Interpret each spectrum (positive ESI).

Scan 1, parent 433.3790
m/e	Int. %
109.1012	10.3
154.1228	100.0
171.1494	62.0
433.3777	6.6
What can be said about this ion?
The ion is C27H49N2O2+. Estimated probability 0.99. Retention time: 11.1 min.
Peak assignments: 433.3777 precursor; 171.1494 C9H19N2O+; 154.1228 C9H16NO+; 109.1012 C8H13+

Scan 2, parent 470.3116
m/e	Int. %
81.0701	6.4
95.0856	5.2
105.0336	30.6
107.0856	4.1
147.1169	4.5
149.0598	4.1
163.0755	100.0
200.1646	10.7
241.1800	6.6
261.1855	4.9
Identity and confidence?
Best ion formula, uncertain: C25H44NO7+. Estimated probability 0.72. Retention time: 10.6 min.
Peak assignments: 261.1855 C17H25O2+; 241.1800 C14H25O3+; 200.1646 C11H22NO2+; 163.0755 C10H11O2+; 149.0598 C9H9O2+; 147.1169 C11H15+; 107.0856 C8H11+; 105.0336 C7H5O+; 95.0856 C7H11+; 81.0701 C6H9+

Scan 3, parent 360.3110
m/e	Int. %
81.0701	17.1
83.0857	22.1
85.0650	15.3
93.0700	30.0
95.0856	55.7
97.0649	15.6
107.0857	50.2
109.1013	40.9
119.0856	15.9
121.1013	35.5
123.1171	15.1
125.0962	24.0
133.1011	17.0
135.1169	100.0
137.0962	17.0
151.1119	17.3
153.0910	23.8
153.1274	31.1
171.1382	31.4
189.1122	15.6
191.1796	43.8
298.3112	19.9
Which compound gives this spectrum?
Best ion formula, uncertain: C20H42NO4+. Estimated probability 0.79. Retention time: 9.8 min.
Peak assignments: 298.3112 C19H40NO+ (loss of CH2O3); 191.1796 C14H23+; 189.1122 C9H17O4+; 171.1382 C10H19O2+; 153.1274 C10H17O+; 153.0910 C9H13O2+; 151.1119 C10H15O+; 137.0962 C9H13O+; 135.1169 C10H15+; 133.1011 C10H13+; 125.0962 C8H13O+; 123.1171 C9H15+; 121.1013 C9H13+; 119.0856 C9H11+; 109.1013 C8H13+; 107.0857 C8H11+; 97.0649 C6H9O+; 95.0856 C7H11+; 93.0700 C7H9+; 85.0650 C5H9O+; 83.0857 C6H11+; 81.0701 C6H9+

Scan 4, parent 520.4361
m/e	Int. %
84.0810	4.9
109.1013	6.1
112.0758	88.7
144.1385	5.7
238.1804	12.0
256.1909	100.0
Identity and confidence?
Best ion formula, uncertain: C32H58NO4+. Estimated probability 0.82. Retention time: 12.0 min.
Peak assignments: 256.1909 C14H26NO3+; 238.1804 C14H24NO2+; 144.1385 C8H18NO+; 112.0758 C6H10NO+; 109.1013 C8H13+; 84.0810 C5H10N+

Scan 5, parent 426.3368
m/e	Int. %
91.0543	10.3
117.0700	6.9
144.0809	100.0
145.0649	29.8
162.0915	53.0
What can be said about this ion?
The ion is C28H44NO2+. Estimated probability 0.99. Retention time: 11.8 min.
Peak assignments: 162.0915 C10H12NO+; 145.0649 C10H9O+; 144.0809 C10H10N+; 117.0700 C9H9+; 91.0543 C7H7+

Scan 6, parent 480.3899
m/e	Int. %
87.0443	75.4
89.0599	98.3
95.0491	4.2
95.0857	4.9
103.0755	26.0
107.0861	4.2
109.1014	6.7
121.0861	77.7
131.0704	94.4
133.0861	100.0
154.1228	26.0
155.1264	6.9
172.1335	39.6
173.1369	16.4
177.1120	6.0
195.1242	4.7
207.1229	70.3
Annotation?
The ion is C25H54NO7+. Estimated probability 0.96. Retention time: 11.5 min.
Peak assignments: 207.1229 C9H19O5+; 172.1335 C9H18NO2+; 154.1228 C9H16NO+; 131.0704 C6H11O3+; 121.0861 C5H13O3+; 109.1014 C8H13+; 107.0861 C8H11+; 103.0755 C5H11O2+; 95.0857 C7H11+; 95.0491 C6H7O+; 87.0443 C4H7O2+

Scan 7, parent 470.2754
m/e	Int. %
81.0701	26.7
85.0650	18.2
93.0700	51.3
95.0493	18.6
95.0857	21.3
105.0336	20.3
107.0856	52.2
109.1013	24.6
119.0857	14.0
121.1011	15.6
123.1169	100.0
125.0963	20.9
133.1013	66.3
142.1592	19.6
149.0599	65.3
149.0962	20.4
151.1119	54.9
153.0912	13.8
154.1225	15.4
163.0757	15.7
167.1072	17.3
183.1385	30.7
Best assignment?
Likely formula C24H36O8 ([M+NH4]+, ion C24H40NO8+). Estimated probability 0.96. Retention time: 9.9 min.
Peak assignments: 183.1385 C11H19O2+; 167.1072 C10H15O2+; 163.0757 C10H11O2+; 154.1225 C9H16NO+; 153.0912 C9H13O2+; 151.1119 C10H15O+; 149.0962 C10H13O+; 149.0599 C9H9O2+; 133.1013 C10H13+; 125.0963 C8H13O+; 123.1169 C9H15+; 121.1011 C9H13+; 119.0857 C9H11+; 109.1013 C8H13+; 107.0856 C8H11+; 105.0336 C7H5O+; 95.0857 C7H11+; 95.0493 C6H7O+; 93.0700 C7H9+; 85.0650 C5H9O+; 81.0701 C6H9+

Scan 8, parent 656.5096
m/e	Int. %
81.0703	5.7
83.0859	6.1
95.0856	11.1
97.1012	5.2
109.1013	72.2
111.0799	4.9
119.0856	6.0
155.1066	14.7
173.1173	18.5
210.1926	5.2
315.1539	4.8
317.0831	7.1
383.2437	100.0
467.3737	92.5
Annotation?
The ion is C37H70NO8+. Class: Glycerolipids. Estimated probability 0.99. Retention time: 12.7 min.
Peak assignments: 467.3737 C28H51O5+; 383.2437 C21H35O6+; 173.1173 C9H17O3+; 155.1066 C9H15O2+; 119.0856 C9H11+; 111.0799 C7H11O+; 109.1013 C8H13+; 97.1012 C7H13+; 95.0856 C7H11+; 83.0859 C6H11+; 81.0703 C6H9+

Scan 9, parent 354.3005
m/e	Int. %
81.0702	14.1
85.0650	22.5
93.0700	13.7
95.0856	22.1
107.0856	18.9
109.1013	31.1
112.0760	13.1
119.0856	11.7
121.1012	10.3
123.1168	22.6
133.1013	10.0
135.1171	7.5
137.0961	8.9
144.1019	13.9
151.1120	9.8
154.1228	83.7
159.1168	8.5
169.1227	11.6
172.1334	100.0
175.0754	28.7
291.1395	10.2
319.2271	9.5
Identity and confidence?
The ion is C21H40NO3+. Estimated probability 1.00. Retention time: 10.4 min.
Peak assignments: 172.1334 C9H18NO2+; 169.1227 C10H17O2+; 159.1168 C12H15+; 154.1228 C9H16NO+; 151.1120 C10H15O+; 144.1019 C7H14NO2+; 137.0961 C9H13O+; 135.1171 C10H15+; 133.1013 C10H13+; 123.1168 C9H15+; 121.1012 C9H13+; 119.0856 C9H11+; 112.0760 C6H10NO+; 109.1013 C8H13+; 107.0856 C8H11+; 95.0856 C7H11+; 93.0700 C7H9+; 85.0650 C5H9O+; 81.0702 C6H9+

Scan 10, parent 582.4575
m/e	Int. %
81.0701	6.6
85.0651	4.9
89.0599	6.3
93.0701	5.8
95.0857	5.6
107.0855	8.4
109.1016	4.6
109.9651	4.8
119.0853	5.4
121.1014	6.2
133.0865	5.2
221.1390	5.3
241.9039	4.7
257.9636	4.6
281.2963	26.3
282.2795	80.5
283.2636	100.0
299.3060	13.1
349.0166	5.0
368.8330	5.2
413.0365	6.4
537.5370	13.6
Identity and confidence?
The ion is C30H64NO9+. Estimated probability 0.92. Retention time: 11.5 min.
Peak assignments: 283.2636 C18H35O2+; 282.2795 C18H36NO+; 221.1390 C10H21O5+; 133.0865 C6H13O3+; 121.1014 C9H13+; 119.0853 C9H11+; 109.1016 C8H13+; 107.0855 C8H11+; 95.0857 C7H11+; 93.0701 C7H9+; 89.0599 C4H9O2+; 85.0651 C5H9O+; 81.0701 C6H9+

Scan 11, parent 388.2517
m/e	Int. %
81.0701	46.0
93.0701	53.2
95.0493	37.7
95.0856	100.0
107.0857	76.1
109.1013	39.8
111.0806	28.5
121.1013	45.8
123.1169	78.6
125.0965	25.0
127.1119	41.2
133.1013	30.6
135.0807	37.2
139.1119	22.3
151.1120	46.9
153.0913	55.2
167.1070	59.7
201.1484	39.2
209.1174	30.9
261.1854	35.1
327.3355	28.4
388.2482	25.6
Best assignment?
Level 4: C20H37NO4S | [M+H]+. Retention time: 10.2 min.
Peak assignments: 388.2482 precursor; 261.1854 C17H25O2+; 209.1174 C12H17O3+; 201.1484 C11H21O3+; 167.1070 C10H15O2+; 153.0913 C9H13O2+; 151.1120 C10H15O+; 139.1119 C9H15O+; 135.0807 C9H11O+; 133.1013 C10H13+; 127.1119 C8H15O+; 125.0965 C8H13O+; 123.1169 C9H15+; 121.1013 C9H13+; 111.0806 C7H11O+; 109.1013 C8H13+; 107.0857 C8H11+; 95.0856 C7H11+; 95.0493 C6H7O+; 93.0701 C7H9+; 81.0701 C6H9+

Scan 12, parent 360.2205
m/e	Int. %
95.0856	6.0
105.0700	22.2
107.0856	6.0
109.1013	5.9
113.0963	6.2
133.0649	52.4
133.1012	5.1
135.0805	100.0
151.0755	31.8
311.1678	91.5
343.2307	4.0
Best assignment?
Likely formula C18H30O4S ([M+NH4]+, ion C18H34NO4S+). Estimated probability 0.82. Retention time: 10.2 min.
Peak assignments: 311.1678 C17H27O3S+ (loss of CH7NO); 151.0755 C9H11O2+; 135.0805 C9H11O+; 133.1012 C10H13+; 133.0649 C9H9O+; 113.0963 C7H13O+; 109.1013 C8H13+; 107.0856 C8H11+; 105.0700 C8H9+; 95.0856 C7H11+

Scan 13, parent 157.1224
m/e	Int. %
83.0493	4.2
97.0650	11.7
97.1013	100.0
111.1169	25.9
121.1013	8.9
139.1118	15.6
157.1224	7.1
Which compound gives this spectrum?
Likely formula C9H16O2 ([M+H]+, ion C9H17O2+). Class: Lactones. Estimated probability 0.98. Retention time: 9.8 min.
Peak assignments: 157.1224 precursor; 139.1118 C9H15O+ (loss of H2O); 121.1013 C9H13+ (loss of 2 H2O); 111.1169 C8H15+ (loss of CH2O2); 97.1013 C7H13+ (loss of C2H4O2); 97.0650 C6H9O+ (loss of C3H8O); 83.0493 C5H7O+ (loss of C4H10O)
Possible structures for C9H16O2 [M+H]+ (probability): 15% 3-Methyl-4-octanolide, CCCCC1OC(=O)CC1C; 6% 4,4-dimethyl-5-propan-2-yloxolan-2-one, CC(C)C1OC(=O)CC1(C)C; 5% 4-butyl-4-methyloxolan-2-one, CCCCC1(C)COC(=O)C1; 74% none of these

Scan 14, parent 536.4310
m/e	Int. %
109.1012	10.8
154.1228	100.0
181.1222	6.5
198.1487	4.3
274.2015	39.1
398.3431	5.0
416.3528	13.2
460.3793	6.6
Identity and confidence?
The ion is C32H58NO5+. Estimated probability 0.99. Retention time: 11.5 min.
Peak assignments: 460.3793 C29H50NO3+ (loss of C3H8O2); 416.3528 C27H46NO2+; 274.2015 C14H28NO4+; 198.1487 C11H20NO2+; 181.1222 C11H17O2+; 154.1228 C9H16NO+; 109.1012 C8H13+

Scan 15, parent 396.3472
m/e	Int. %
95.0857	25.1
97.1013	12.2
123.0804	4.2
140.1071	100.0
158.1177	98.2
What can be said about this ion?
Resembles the [M+H]+ spectrum of GABA-C16:0 (CCCCCCCCCCCCCCCC(=O)NCCCC(=O)O, m/z 342.3003); the precursor differs by +C4H6. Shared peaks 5, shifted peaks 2. That gives C24H45NO3 ([M+H]+). The formula is firmer than the structure. Retention time: 11.4 min.
Peak assignments: 158.1177 C8H16NO2+; 140.1071 C8H14NO+; 97.1013 C7H13+; 95.0857 C7H11+

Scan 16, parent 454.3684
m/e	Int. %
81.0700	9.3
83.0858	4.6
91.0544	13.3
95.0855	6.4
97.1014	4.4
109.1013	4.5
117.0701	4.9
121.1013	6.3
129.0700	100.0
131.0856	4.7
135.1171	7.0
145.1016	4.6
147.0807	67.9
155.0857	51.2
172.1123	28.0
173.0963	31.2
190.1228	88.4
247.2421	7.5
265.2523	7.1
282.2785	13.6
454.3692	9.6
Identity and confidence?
Best ion formula, uncertain: C30H48NO2+. Estimated probability 0.75. Retention time: 11.8 min.
Peak assignments: 454.3692 precursor; 282.2785 C18H36NO+; 265.2523 C18H33O+; 247.2421 C18H31+; 190.1228 C12H16NO+; 173.0963 C12H13O+; 172.1123 C12H14N+; 155.0857 C12H11+; 147.0807 C10H11O+; 145.1016 C11H13+; 135.1171 C10H15+; 131.0856 C10H11+; 129.0700 C10H9+; 121.1013 C9H13+; 117.0701 C9H9+; 109.1013 C8H13+; 97.1014 C7H13+; 95.0855 C7H11+; 91.0544 C7H7+; 83.0858 C6H11+; 81.0700 C6H9+

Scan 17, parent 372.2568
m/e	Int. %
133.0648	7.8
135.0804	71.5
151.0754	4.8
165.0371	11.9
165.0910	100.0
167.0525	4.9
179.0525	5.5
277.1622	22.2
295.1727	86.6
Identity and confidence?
Best ion formula, uncertain: C20H38NO3S+. Estimated probability 0.55. Retention time: 10.3 min.
Peak assignments: 295.1727 C17H27O2S+ (loss of C3H11NO); 277.1622 C17H25OS+ (loss of C3H13NO2); 179.0525 C10H11OS+; 167.0525 C9H11OS+; 165.0910 C10H13O2+; 165.0371 C9H9OS+; 151.0754 C9H11O2+; 135.0804 C9H11O+; 133.0648 C9H9O+

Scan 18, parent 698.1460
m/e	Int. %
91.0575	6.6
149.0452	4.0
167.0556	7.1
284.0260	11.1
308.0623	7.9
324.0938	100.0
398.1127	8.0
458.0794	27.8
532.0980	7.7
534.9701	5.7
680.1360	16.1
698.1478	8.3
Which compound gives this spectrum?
Level 4: C26H30F3N3O14S | [M+H]+. Retention time: 10.5 min.
Peak assignments: 698.1478 precursor; 680.1360 C26H29F3N3O13S+ (loss of H2O); 167.0556 C5H11O6+; 149.0452 C5H9O5+; 91.0575 C4H11S+

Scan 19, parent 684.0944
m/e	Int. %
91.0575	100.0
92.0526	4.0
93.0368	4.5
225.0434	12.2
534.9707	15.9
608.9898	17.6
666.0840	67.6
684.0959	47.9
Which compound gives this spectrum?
C19H23FN9O16S+ fits the precursor and fragments; [M+H]+ of C19H22FN9O16S. Structure not assigned. Retention time: 10.2 min.
Peak assignments: 684.0959 precursor; 666.0840 C19H21FN9O15S+ (loss of H2O); 93.0368 C3H9OS+; 92.0526 C3H10NS+; 91.0575 C4H11S+

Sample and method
Source given for the study: environmental samples
MS platform: Q Exactive
Study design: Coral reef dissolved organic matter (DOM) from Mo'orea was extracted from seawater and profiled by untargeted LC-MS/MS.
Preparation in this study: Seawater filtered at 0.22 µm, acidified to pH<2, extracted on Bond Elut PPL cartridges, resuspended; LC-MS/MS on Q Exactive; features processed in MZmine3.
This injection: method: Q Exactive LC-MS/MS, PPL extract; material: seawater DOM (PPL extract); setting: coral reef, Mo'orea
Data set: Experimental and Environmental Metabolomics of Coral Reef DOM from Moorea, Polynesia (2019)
